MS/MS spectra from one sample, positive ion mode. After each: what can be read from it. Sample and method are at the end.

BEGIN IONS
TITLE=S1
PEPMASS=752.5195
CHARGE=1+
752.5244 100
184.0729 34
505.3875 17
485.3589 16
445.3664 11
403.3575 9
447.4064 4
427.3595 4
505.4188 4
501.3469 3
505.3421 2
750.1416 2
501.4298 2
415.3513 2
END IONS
phosphatidylcholine; PC 34:5; C42H74NO8P; [M+H]+. RT 297 s.

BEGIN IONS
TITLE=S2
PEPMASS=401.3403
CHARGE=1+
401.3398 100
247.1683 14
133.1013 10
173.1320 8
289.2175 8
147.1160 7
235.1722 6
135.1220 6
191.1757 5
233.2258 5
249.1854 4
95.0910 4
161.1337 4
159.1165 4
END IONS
Ion formula C27H45O2+; adduct and structure open. Class: Steroids and steroid derivatives. RT 300 s.
Possible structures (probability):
cholest-5-ene-3beta,7alpha,26-triol, CC(CO)CCCC(C)C1CCC2C3C(O)C=C4CC(O)CCC4(C)C3CCC12C as [M+H-H2O]+: 0.27
Calcidiol, C=C1CCC(O)CC1=CC=C1CCCC2(C)C1CCC2C(C)CCCC(C)(C)O as [M+H]+: 0.09
25-epoxycholesterol, CC(CCC1OC1(C)C)C1CCC2C3CC=C4CC(O)CCC4(C)C3CCC12C as [M+H]+: 0.08
something else: 0.56

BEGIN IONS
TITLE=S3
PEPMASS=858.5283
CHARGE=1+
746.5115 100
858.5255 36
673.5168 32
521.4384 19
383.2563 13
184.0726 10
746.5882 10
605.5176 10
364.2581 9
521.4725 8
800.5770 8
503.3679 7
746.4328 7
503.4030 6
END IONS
PS 42:9, C48H76NO10P, [M+H]+; phosphatidylserine by its class-specific fragments. Only the total of carbons and double bonds is known. RT 302 s.

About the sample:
Organism or sample type: Rattus norvegicus
Preparation in this study: Lipid extraction from supraspinatus muscle.
Sample: material: supraspinatus muscle; setting: right shoulder; health: rotator cuff tear; time: 60 days after surgery
Study: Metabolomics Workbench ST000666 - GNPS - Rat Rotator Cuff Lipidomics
Tags: Metabolomics Workbench, ST000666, MS analysis
Repository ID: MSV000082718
